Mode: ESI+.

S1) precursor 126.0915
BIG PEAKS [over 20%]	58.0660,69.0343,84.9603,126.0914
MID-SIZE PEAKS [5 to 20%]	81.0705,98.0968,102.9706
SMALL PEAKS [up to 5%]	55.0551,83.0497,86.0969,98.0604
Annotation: The ion is C7H12NO+. Confidence 1.00. tR 119 s.
Assigned peaks: 55.0551: C4H7+ loss of C3H5NO; 58.0660: C3H8N+ loss of C4H4O; 69.0343: C4H5O+ loss of C3H7N; 81.0705: C6H9+ loss of CH3NO; 98.0604: C5H8NO+ loss of C2H4; 98.0968: C6H12N+ loss of CO; 126.0914: C7H12NO+ precursor

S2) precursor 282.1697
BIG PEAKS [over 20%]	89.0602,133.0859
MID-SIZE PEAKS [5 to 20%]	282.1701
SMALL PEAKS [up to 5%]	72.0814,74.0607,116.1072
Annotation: The ion is C15H24NO4+. Confidence 1.00. tR 125 s.
Assigned peaks: 116.1072: C6H14NO+ loss of C9H10O3; 282.1701: C15H24NO4+ precursor

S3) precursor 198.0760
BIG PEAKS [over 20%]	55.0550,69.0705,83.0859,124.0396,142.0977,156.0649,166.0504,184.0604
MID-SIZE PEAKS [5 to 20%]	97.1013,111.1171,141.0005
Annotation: The ion is C9H12NO4+. Confidence 1.00. tR 133 s.
Assigned peaks: 55.0550: C4H7+ loss of C5H5NO4; 69.0705: C5H9+ loss of C4H3NO4; 83.0859: C6H11+ loss of C3HNO4; 124.0396: C6H6NO2+ loss of C3H6O2; 156.0649: C7H10NO3+ loss of C2H2O; 166.0504: C8H8NO3+ loss of CH4O; 184.0604: C8H10NO4+ loss of CH2

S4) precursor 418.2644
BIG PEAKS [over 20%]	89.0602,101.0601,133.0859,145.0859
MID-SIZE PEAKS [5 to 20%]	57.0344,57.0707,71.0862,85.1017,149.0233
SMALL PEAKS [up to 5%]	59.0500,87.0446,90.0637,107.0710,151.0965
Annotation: C17H40NO10+; most likely C17H36O10 as [M+NH4]+. No structure assigned. Class: Glycerolipids. Confidence 0.94. tR 139 s.
Assigned peaks: 57.0344: C3H5O+; 57.0707: C4H9+; 71.0862: C5H11+; 85.1017: C6H13+; 87.0446: C4H7O2+; 89.0602: C4H9O2+; 101.0601: C5H9O2+; 133.0859: C6H13O3+; 145.0859: C7H13O3+; 149.0233: C8H5O3+
Structure candidates for C17H36O10 [M+NH4]+, most likely first: OCCOCCOCCOCCOCCOCC(O)COCCOCCO (in silico): 0.08; OCCOCCOCCOCCOCC(O)COCCOCCOCCO (in silico): 0.07; something else: 0.85

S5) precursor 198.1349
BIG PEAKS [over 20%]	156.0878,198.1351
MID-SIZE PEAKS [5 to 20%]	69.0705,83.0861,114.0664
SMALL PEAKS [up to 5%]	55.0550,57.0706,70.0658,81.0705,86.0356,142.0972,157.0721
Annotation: C8H16N5O+; most likely C8H15N5O as [M+H]+. No structure assigned. Confidence 0.96. tR 145 s.
Assigned peaks: 55.0550: C4H7+ loss of C4H9N5O; 57.0706: C4H9+ loss of C4H7N5O; 69.0705: C5H9+ loss of C3H7N5O; 70.0658: C4H8N+ loss of C4H8N4O; 114.0664: C4H8N3O+ loss of C4H8N2; 142.0972: C6H12N3O+ loss of C2H4N2; 156.0878: C5H10N5O+ loss of C3H6; 198.1351: C8H16N5O+ precursor
Structure candidates for C8H15N5O [M+H]+, most likely first: Atrazine-2-hydroxy, CCNc1nc(O)nc(NC(C)C)n1: 0.11; something else: 0.89

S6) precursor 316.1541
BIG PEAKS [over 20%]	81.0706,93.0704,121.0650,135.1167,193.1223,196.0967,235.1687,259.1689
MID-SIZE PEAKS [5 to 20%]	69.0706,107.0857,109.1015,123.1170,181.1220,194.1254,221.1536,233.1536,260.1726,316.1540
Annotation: C18H22NO4+; most likely C18H21NO4 as [M+H]+. No structure assigned. Confidence 0.91. tR 145 s.
Assigned peaks: 69.0706: C5H9+; 81.0706: C6H9+; 93.0704: C7H9+; 107.0857: C8H11+; 109.1015: C8H13+; 121.0650: C8H9O+ loss of C10H13NO3; 123.1170: C9H15+ loss of C9H7NO4; 135.1167: C10H15+ loss of C8H7NO4; 181.1220: C11H17O2+ loss of C7H5NO2; 193.1223: C12H17O2+ loss of C6H5NO2; 196.0967: C10H14NO3+ loss of C8H8O; 233.1536: C15H21O2+ loss of C3HNO2; 316.1540: C18H22NO4+ precursor

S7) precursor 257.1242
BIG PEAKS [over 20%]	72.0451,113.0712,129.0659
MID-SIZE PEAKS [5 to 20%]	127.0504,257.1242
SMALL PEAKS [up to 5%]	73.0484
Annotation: The ion is C10H17N4O4+. Confidence 0.99. tR 151 s.
Assigned peaks: 72.0451: C3H6NO+ loss of C7H11N3O3; 113.0712: C5H9N2O+ loss of C5H8N2O3; 127.0504: C5H7N2O2+ loss of C5H10N2O2; 129.0659: C5H9N2O2+ loss of C5H8N2O2; 257.1242: C10H17N4O4+ precursor

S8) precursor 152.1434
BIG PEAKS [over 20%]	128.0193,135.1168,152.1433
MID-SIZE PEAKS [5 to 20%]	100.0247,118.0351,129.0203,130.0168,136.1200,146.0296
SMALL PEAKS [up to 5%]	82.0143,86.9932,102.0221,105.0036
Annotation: The ion is C10H18N+. Confidence 1.00. tR 153 s.
Assigned peaks: 135.1168: C10H15+ loss of NH3; 152.1433: C10H18N+ precursor

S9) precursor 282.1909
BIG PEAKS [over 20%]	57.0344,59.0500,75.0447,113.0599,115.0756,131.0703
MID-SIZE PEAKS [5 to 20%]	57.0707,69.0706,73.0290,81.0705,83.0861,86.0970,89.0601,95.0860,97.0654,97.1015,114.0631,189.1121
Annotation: C12H28NO6+; most likely C12H24O6 as [M+NH4]+. No structure assigned. Confidence 0.99. tR 155 s.
Assigned peaks: 57.0344: C3H5O+; 57.0707: C4H9+; 59.0500: C3H7O+; 69.0706: C5H9+; 73.0290: C3H5O2+; 75.0447: C3H7O2+; 81.0705: C6H9+; 83.0861: C6H11+ loss of C6H17NO6; 89.0601: C4H9O2+ loss of C8H19NO4; 95.0860: C7H11+ loss of C5H17NO6; 97.0654: C6H9O+ loss of C6H19NO5; 97.1015: C7H13+ loss of C5H15NO6; 113.0599: C6H9O2+ loss of C6H19NO4; 115.0756: C6H11O2+ loss of C6H17NO4; 131.0703: C6H11O3+ loss of C6H17NO3; 189.1121: C9H17O4+ loss of C3H11NO2

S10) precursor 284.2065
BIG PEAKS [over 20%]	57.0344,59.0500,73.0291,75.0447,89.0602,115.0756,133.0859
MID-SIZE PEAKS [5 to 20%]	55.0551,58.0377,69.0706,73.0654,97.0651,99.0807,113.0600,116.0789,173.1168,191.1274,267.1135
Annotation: C12H30NO6+; most likely C12H26O6 as [M+NH4]+. No structure assigned. Confidence 0.98. tR 156 s.
Assigned peaks: 55.0551: C4H7+; 57.0344: C3H5O+; 59.0500: C3H7O+; 69.0706: C5H9+; 73.0291: C3H5O2+; 73.0654: C4H9O+; 75.0447: C3H7O2+; 89.0602: C4H9O2+ loss of C8H21NO4; 97.0651: C6H9O+ loss of C6H21NO5; 99.0807: C6H11O+ loss of C6H19NO5; 113.0600: C6H9O2+ loss of C6H21NO4; 115.0756: C6H11O2+ loss of C6H19NO4; 133.0859: C6H13O3+ loss of C6H17NO3; 173.1168: C9H17O3+ loss of C3H13NO3; 191.1274: C9H19O4+ loss of C3H11NO2
Structure candidates for C12H26O6 [M+NH4]+, most likely first: 1-[2,3-bis(2-hydroxypropoxy)propoxy]propan-2-ol, CC(O)COCC(COCC(C)O)OCC(C)O: 0.30; 3-[2,3-bis(3-hydroxypropoxy)propoxy]propan-1-ol, OCCCOCC(COCCCO)OCCCO: 0.04; something else: 0.66

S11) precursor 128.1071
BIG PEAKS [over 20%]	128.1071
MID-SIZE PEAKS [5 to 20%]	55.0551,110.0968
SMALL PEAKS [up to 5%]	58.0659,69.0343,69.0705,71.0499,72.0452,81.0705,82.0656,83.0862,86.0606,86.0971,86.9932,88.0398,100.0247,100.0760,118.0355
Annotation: The ion is C7H14NO+. Confidence 0.97. tR 156 s.
Assigned peaks: 55.0551: C4H7+ loss of C3H7NO; 58.0659: C3H8N+ loss of C4H6O; 69.0343: C4H5O+ loss of C3H9N; 69.0705: C5H9+ loss of C2H5NO; 71.0499: C4H7O+ loss of C3H7N; 72.0452: C3H6NO+ loss of C4H8; 81.0705: C6H9+ loss of CH5NO; 82.0656: C5H8N+ loss of C2H6O; 83.0862: C6H11+ loss of CH3NO; 86.0606: C4H8NO+ loss of C3H6; 86.0971: C5H12N+ loss of C2H2O; 100.0760: C5H10NO+ loss of C2H4; 110.0968: C7H12N+ loss of H2O; 128.1071: C7H14NO+ precursor

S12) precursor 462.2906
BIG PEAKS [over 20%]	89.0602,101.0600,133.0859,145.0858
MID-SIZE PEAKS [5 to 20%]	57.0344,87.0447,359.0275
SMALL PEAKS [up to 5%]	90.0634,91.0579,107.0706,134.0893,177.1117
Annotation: C19H44NO11+; most likely C19H40O11 as [M+NH4]+. No structure assigned. Confidence 0.99. tR 158 s.
Assigned peaks: 57.0344: C3H5O+; 87.0447: C4H7O2+; 89.0602: C4H9O2+; 101.0600: C5H9O2+; 133.0859: C6H13O3+; 145.0858: C7H13O3+; 177.1117: C8H17O4+
Structure candidates for C19H40O11 [M+NH4]+, most likely first: OCCOCCOCCOCCOCC(O)COCCOCCOCCOCCO (in silico): 0.06; OCCOCCOCCOCCOCCOCC(O)COCCOCCOCCO (in silico): 0.05; something else: 0.89

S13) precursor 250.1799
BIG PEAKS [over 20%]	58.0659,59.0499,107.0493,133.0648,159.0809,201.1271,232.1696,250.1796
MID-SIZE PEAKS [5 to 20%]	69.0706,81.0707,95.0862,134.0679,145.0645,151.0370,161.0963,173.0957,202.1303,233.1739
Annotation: C15H24NO2+; most likely C15H23NO2 as [M+H]+. No structure assigned. Confidence 0.95. tR 173 s.
Assigned peaks: 58.0659: C3H8N+ loss of C12H16O2; 59.0499: C3H7O+ loss of C12H17NO; 69.0706: C5H9+ loss of C10H15NO2; 81.0707: C6H9+ loss of C9H15NO2; 95.0862: C7H11+ loss of C8H13NO2; 107.0493: C7H7O+ loss of C8H17NO; 133.0648: C9H9O+ loss of C6H15NO; 161.0963: C11H13O+ loss of C4H11NO; 173.0957: C12H13O+ loss of C3H11NO; 201.1271: C14H17O+ loss of CH7NO; 232.1696: C15H22NO+ loss of H2O; 250.1796: C15H24NO2+ precursor
Structure candidates for C15H23NO2 [M+H]+, most likely first: N,O-Didesvenlafaxine, CNCC(c1ccc(O)cc1)C1(O)CCCCC1: 0.41; something else: 0.59

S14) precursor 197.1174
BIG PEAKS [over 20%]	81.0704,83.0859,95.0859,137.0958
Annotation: The ion is C11H17O3+. Confidence 0.98. tR 175 s.
Assigned peaks: 81.0704: C6H9+ loss of C5H8O3; 83.0859: C6H11+ loss of C5H6O3; 95.0859: C7H11+ loss of C4H6O3; 137.0958: C9H13O+ loss of C2H4O2

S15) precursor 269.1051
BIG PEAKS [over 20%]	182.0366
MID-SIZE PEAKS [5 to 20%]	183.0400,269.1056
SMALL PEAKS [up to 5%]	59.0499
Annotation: Moclobemide, O=C(NCCN1CCOCC1)c1ccc(Cl)cc1; C13H17ClN2O2, [M+H]+. No standard was run. Confidence 0.98. tR 175 s.
Assigned peaks: 182.0366: C9H9ClNO+ from *CCNC(=O)c1ccc(Cl)cc1; 269.1056: C13H18ClN2O2+ precursor
Structure candidates for C13H17ClN2O2 [M+H]+, most likely first: Moclobemide, O=C(NCCN1CCOCC1)c1ccc(Cl)cc1: 0.98; something else: 0.02

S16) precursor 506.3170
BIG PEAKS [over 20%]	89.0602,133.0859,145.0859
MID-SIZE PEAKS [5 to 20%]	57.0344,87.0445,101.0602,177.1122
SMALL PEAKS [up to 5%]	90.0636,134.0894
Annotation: C21H48NO12+; most likely C21H44O12 as [M+NH4]+. No structure assigned. Confidence 0.98. tR 178 s.
Assigned peaks: 57.0344: C3H5O+; 87.0445: C4H7O2+; 89.0602: C4H9O2+; 101.0602: C5H9O2+; 133.0859: C6H13O3+; 145.0859: C7H13O3+; 177.1122: C8H17O4+
Structure candidates for C21H44O12 [M+NH4]+, most likely first: OCCOCCOCCOCCOCCOCC(O)COCCOCCOCCOCCO (in silico): 0.06; OCCOCCOCCOCCOCCOCCOCC(O)COCCOCCOCCO (in silico): 0.06; something else: 0.88

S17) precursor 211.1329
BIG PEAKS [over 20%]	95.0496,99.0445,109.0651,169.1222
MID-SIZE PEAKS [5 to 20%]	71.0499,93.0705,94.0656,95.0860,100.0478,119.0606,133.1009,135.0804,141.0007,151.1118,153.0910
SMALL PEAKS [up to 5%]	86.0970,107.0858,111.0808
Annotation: The ion is C12H19O3+. Confidence 1.00. tR 182 s.
Assigned peaks: 71.0499: C4H7O+ loss of C8H12O2; 93.0705: C7H9+ loss of C5H10O3; 95.0496: C6H7O+ loss of C6H12O2; 95.0860: C7H11+ loss of C5H8O3; 99.0445: C5H7O2+ loss of C7H12O; 107.0858: C8H11+ loss of C4H8O3; 109.0651: C7H9O+ loss of C5H10O2; 133.1009: C10H13+ loss of C2H6O3; 135.0804: C9H11O+ loss of C3H8O2; 151.1118: C10H15O+ loss of C2H4O2; 153.0910: C9H13O2+ loss of C3H6O; 169.1222: C10H17O2+ loss of C2H2O

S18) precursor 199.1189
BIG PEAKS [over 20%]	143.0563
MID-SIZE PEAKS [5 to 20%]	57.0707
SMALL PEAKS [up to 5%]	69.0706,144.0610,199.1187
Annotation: C8H15N4O2+; most likely C8H14N4O2 as [M+H]+. No structure assigned. Confidence 0.92. tR 186 s.
Assigned peaks: 57.0707: C4H9+ loss of C4H6N4O2; 143.0563: C4H7N4O2+ loss of C4H8; 199.1187: C8H15N4O2+ precursor

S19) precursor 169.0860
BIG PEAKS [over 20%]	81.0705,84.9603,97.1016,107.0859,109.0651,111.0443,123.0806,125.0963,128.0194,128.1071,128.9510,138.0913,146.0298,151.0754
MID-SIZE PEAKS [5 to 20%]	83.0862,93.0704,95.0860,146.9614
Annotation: The ion is C9H13O3+. Confidence 0.96. tR 193 s.
Assigned peaks: 81.0705: C6H9+ loss of C3H4O3; 83.0862: C6H11+ loss of C3H2O3; 93.0704: C7H9+ loss of C2H4O3; 95.0860: C7H11+ loss of C2H2O3; 97.1016: C7H13+ loss of C2O3; 107.0859: C8H11+ loss of CH2O3; 109.0651: C7H9O+ loss of C2H4O2; 111.0443: C6H7O2+ loss of C3H6O; 123.0806: C8H11O+ loss of CH2O2; 125.0963: C8H13O+ loss of CO2; 151.0754: C9H11O2+ loss of H2O

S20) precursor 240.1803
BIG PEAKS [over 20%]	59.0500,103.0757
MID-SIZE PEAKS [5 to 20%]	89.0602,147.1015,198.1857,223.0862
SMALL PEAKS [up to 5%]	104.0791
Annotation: The ion is C10H26NO5+. Another ion of the same compound would help confirm this. Confidence 0.98. tR 195 s.
Assigned peaks: 59.0500: C3H7O+ loss of C7H19NO4; 89.0602: C4H9O2+ loss of C6H17NO3; 103.0757: C5H11O2+ loss of C5H15NO3; 147.1015: C7H15O3+ loss of C3H11NO2

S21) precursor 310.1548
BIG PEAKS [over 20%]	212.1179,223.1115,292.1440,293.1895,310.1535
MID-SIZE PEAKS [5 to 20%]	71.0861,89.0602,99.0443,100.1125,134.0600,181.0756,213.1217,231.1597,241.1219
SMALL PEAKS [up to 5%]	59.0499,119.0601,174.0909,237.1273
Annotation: C18H20N3O2+; most likely C18H19N3O2 as [M+H]+. No structure assigned. Confidence 0.91. tR 201 s.
Assigned peaks: 59.0499: C3H7O+; 71.0861: C5H11+; 99.0443: C5H7O2+; 100.1125: C6H14N+; 119.0601: C7H7N2+ loss of C11H13NO2; 134.0600: C8H8NO+ loss of C10H12N2O; 174.0909: C11H12NO+ loss of C7H8N2O; 181.0756: C12H9N2+ loss of C6H11NO2; 212.1179: C13H14N3+ loss of C5H6O2; 223.1115: C16H15O+ loss of C2H5N3O; 237.1273: C17H17O+ loss of CH3N3O; 241.1219: C16H17O2+ loss of C2H3N3; 292.1440: C18H18N3O+ loss of H2O; 310.1535: C18H20N3O2+ precursor
Structure candidates for C18H19N3O2 [M+H]+, most likely first: CC(=O)CCC(=O)NC(=Nc1ccccc1)Nc1ccccc1 (in silico): 0.16; something else: 0.84

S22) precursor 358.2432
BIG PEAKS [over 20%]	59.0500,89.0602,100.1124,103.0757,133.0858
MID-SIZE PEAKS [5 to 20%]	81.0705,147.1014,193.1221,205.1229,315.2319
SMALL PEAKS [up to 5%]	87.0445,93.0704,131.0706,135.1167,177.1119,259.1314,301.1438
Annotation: The ion is C15H36NO8+. Class: Organooxygen compounds. Confidence 1.00. tR 202 s.
Assigned peaks: 59.0500: C3H7O+; 81.0705: C6H9+; 87.0445: C4H7O2+; 89.0602: C4H9O2+; 103.0757: C5H11O2+; 133.0858: C6H13O3+; 147.1014: C7H15O3+; 177.1119: C8H17O4+ loss of C7H19NO4; 193.1221: C12H17O2+ loss of C3H19NO6

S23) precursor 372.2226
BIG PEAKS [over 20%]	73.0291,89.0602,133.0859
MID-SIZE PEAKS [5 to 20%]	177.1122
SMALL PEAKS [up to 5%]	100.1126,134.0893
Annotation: C15H34NO9+; most likely C15H30O9 as [M+NH4]+. No structure assigned. Class: Carboxylic acids and derivatives. Confidence 0.98. tR 205 s.
Assigned peaks: 73.0291: C3H5O2+; 89.0602: C4H9O2+; 133.0859: C6H13O3+; 177.1122: C8H17O4+ loss of C7H17NO5
Structure candidates for C15H30O9 [M+NH4]+, most likely first: O=COCCOCCOCCOCCOCCOCCOCCO (in silico): 0.22; O=C(O)CCOCCOCCOCCOCCOCCOCCO: 0.05; something else: 0.73

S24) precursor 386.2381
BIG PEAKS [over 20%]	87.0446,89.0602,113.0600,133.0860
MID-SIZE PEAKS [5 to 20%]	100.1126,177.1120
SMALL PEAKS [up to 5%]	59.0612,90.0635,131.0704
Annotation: C16H36NO9+; most likely C16H32O9 as [M+NH4]+. No structure assigned. Confidence 0.98. tR 206 s.
Assigned peaks: 87.0446: C4H7O2+; 89.0602: C4H9O2+; 113.0600: C6H9O2+; 133.0860: C6H13O3+; 177.1120: C8H17O4+

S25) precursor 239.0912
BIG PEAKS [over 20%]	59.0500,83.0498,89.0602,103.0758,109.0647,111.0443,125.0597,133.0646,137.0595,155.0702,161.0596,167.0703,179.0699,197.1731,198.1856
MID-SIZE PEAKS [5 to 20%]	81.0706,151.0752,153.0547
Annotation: C12H15O5+; most likely C12H14O5 as [M+H]+. No structure assigned. Confidence 0.97. tR 207 s.
Assigned peaks: 59.0500: C3H7O+ loss of C9H8O4; 81.0706: C6H9+ loss of C6H6O5; 83.0498: C5H7O+ loss of C7H8O4; 89.0602: C4H9O2+ loss of C8H6O3; 103.0758: C5H11O2+ loss of C7H4O3; 109.0647: C7H9O+ loss of C5H6O4; 111.0443: C6H7O2+ loss of C6H8O3; 125.0597: C7H9O2+ loss of C5H6O3; 133.0646: C9H9O+ loss of C3H6O4; 137.0595: C8H9O2+ loss of C4H6O3; 151.0752: C9H11O2+ loss of C3H4O3; 153.0547: C8H9O3+ loss of C4H6O2; 155.0702: C8H11O3+ loss of C4H4O2; 161.0596: C10H9O2+ loss of C2H6O3; 167.0703: C9H11O3+ loss of C3H4O2; 179.0699: C10H11O3+ loss of C2H4O2

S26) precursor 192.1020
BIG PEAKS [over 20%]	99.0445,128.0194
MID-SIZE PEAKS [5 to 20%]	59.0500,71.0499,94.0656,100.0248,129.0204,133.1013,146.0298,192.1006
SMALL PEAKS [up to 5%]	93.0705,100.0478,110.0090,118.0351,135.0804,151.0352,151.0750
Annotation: The ion is C11H14NO2+. Confidence 0.98. tR 209 s.
Assigned peaks: 59.0500: C3H7O+ loss of C8H7NO; 71.0499: C4H7O+ loss of C7H7NO; 94.0656: C6H8N+ loss of C5H6O2; 99.0445: C5H7O2+ loss of C6H7N; 133.1013: C10H13+ loss of CHNO2; 192.1006: C11H14NO2+ precursor

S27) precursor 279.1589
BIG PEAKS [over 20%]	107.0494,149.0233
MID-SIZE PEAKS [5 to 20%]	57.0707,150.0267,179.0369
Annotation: C16H23O4+; most likely C16H22O4 as [M+H]+. No structure assigned. Confidence 0.97. tR 210 s.
Assigned peaks: 57.0707: C4H9+; 107.0494: C7H7O+ loss of C9H16O3; 149.0233: C8H5O3+ loss of C8H18O
Structure candidates for C16H22O4 [M+H]+, most likely first: Dibutyl phthalate, CCCCOC(=O)c1ccccc1C(=O)OCCCC: 0.30; Diisobutyl phthalate, CC(C)COC(=O)c1ccccc1C(=O)OCC(C)C: 0.11; something else: 0.59

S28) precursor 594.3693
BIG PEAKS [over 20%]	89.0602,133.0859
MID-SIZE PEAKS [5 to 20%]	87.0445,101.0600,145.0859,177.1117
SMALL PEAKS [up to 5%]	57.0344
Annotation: C25H56NO14+; most likely C25H52O14 as [M+NH4]+. No structure assigned. Class: Glycerolipids. Confidence 0.97. tR 215 s.
Assigned peaks: 87.0445: C4H7O2+; 89.0602: C4H9O2+; 101.0600: C5H9O2+; 133.0859: C6H13O3+; 145.0859: C7H13O3+; 177.1117: C8H17O4+
Structure candidates for C25H52O14 [M+NH4]+, most likely first: OCCOCCOCCOCCOCCOCCOCC(O)COCCOCCOCCOCCOCCO (in silico): 0.07; OCCOCCOCCOCCOCCOCCOCCOCCOCCOCCOCCOCC(O)CO (in silico): 0.05; COC(O)COCCOCCOCCOCCOCCOCCOCCOCCOCCOCCOCCO: 0.04; OCCOCCOCCOCCOCCOCCOCCOCC(O)COCCOCCOCCOCCO (in silico): 0.03; something else: 0.81

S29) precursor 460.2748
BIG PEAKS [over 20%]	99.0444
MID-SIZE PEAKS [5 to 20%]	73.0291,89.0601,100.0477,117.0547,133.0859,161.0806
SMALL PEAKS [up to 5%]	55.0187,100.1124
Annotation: C19H42NO11+; most likely C19H38O11 as [M+NH4]+. No structure assigned. Confidence 0.96. tR 217 s.
Assigned peaks: 73.0291: C3H5O2+; 89.0601: C4H9O2+; 99.0444: C5H7O2+; 117.0547: C5H9O3+; 133.0859: C6H13O3+; 161.0806: C7H13O4+
Structure candidates for C19H38O11 [M+NH4]+, most likely first: O=C(O)CCOCCOCCOCCOCCOCCOCCOCCOCCO: 0.20; O=C(CCOCCOCCOCCOCCO)OCCOCCOCCOCCO (in silico): 0.15; something else: 0.65

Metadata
Source given for the study: Water
Study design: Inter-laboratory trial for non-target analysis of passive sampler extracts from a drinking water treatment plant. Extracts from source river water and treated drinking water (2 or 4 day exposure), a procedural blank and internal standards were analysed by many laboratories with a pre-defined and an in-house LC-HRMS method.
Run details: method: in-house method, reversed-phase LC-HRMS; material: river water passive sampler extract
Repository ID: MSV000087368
